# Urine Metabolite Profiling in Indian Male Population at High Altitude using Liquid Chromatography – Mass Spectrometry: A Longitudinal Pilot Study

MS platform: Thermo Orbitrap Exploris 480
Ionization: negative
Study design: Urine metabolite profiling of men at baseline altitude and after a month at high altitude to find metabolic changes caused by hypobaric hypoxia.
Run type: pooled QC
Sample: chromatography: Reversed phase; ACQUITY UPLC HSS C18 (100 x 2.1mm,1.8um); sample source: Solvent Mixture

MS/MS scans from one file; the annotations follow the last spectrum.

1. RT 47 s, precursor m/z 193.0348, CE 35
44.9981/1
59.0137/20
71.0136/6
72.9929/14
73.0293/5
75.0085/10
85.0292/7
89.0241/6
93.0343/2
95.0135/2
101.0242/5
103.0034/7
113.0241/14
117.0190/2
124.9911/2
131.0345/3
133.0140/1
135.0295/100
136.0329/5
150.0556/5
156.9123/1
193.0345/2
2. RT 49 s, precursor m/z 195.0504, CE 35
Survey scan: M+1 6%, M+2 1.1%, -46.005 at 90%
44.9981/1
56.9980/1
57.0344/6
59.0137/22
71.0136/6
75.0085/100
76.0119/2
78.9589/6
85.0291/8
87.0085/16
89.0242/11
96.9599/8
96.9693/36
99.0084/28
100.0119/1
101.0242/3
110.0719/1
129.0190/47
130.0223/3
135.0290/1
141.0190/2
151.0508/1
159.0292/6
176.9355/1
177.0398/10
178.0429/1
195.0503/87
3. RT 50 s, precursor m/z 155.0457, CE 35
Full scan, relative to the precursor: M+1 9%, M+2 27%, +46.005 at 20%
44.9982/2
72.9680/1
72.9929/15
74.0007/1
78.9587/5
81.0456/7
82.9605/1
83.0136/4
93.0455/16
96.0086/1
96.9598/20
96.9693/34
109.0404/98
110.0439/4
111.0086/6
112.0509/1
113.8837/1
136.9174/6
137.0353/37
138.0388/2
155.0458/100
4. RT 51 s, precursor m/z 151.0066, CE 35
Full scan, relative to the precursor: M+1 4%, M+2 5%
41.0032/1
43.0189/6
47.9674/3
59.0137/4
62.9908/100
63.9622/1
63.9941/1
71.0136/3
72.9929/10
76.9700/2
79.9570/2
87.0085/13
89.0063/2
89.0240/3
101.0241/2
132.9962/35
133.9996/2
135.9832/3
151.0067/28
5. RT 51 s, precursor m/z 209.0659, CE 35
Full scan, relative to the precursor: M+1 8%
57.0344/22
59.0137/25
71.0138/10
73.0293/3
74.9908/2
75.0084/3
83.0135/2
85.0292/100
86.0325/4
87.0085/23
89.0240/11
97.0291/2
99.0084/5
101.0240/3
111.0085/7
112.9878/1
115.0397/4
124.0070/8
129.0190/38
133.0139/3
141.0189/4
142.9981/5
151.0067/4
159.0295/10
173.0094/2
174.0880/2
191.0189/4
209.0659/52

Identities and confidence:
1 (193.0348): Ion formula C6H9O7-; adduct and structure open. Confidence 1.00.
Peaks:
- 193.0345 C6H9O7- (precursor)
- 135.0295 C4H7O5- (C2H2O2 lost)
- 113.0241 C5H5O3- (CH4O4 lost)
- 103.0034 C3H3O4- (C3H6O3 lost)
- 101.0242 C4H5O3- (C2H4O4 lost)
- 89.0241 C3H5O3-
- 85.0292 C4H5O2-
- 75.0085 C2H3O3-
- 73.0293 C3H5O2-
- 72.9929 C2HO3-
- 71.0136 C3H3O2-
- 59.0137 C2H3O2-
2 (195.0504): Level 3: C6H12O7 | [M-H]- | Gluconic acid or isomer | O=C(O)C(O)C(O)C(O)C(O)CO.
Peaks:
- 195.0503 C6H11O7- (precursor)
- 177.0398 C6H9O6- (H2O lost)
- 159.0292 C6H7O5- (2 H2O lost)
- 129.0190 C5H5O4- (CH6O3 lost)
- 99.0084 C4H3O3- (C2H8O4 lost)
- 89.0242 C3H5O3-
- 87.0085 C3H3O3-
- 85.0291 C4H5O2-
- 75.0085 C2H3O3-
- 71.0136 C3H3O2-
- 59.0137 C2H3O2-
- 57.0344 C3H5O-
- 56.9980 C2HO2-
3 (155.0457): Ion formula C6H7N2O3-; adduct and structure open.
Peaks:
- 155.0458 C6H7N2O3- (precursor)
- 137.0353 C6H5N2O2- (H2O lost)
- 111.0086 C5H3O3- (CH4N2 lost)
- 109.0404 C5H5N2O- (CH2O2 lost)
- 93.0455 C5H5N2- (CH2O3 lost)
- 81.0456 C4H5N2- (C2H2O3 lost)
- 72.9929 C2HO3- (C4H6N2 lost)
4 (151.0066): C4H7O4S-; most likely C4H8O4S as [M-H]-. No structure assigned.
Peaks:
- 151.0067 C4H7O4S- (precursor)
- 132.9962 C4H5O3S- (H2O lost)
- 87.0085 C3H3O3- (CH4OS lost)
- 72.9929 C2HO3- (C2H6OS lost)
- 62.9908 CH3OS- (C3H4O3 lost)
- 59.0137 C2H3O2- (C2H4O2S lost)
- 43.0189 C2H3O-
Structure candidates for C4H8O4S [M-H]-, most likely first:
- 2-hydroxy-3-methylsulfinylpropanoic acid, C[S+]([O-])CC(O)C(=O)O (in silico) 0.20
- 3-Hydroxy-3-(methyl-sulphinyl)-propanoic acid, C[S+]([O-])C(O)CC(=O)O 0.05
- none of these 0.75
5 (209.0659): C7H13O7-; most likely C7H14O7 as [M-H]-. No structure assigned. Confidence 0.98.
Peaks:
- 209.0659 C7H13O7- (precursor)
- 159.0295 C6H7O5- (CH6O2 lost)
- 142.9981 C5H3O5- (C2H10O2 lost)
- 129.0190 C5H5O4- (C2H8O3 lost)
- 115.0397 C5H7O3- (C2H6O4 lost)
- 111.0085 C5H3O3- (C2H10O4 lost)
- 99.0084 C4H3O3-
- 89.0240 C3H5O3-
- 87.0085 C3H3O3-
- 85.0292 C4H5O2-
- 71.0138 C3H3O2-
- 59.0137 C2H3O2-
- 57.0344 C3H5O-
Structure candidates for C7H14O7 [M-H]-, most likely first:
- 2,4,5,6-tetrahydroxy-3-methoxyhexanoic acid, COC(C(O)C(=O)O)C(O)C(O)CO (in silico) 0.12
- COC(CO)C(O)C(O)C(O)C(=O)O (in silico) 0.03
- none of these 0.85
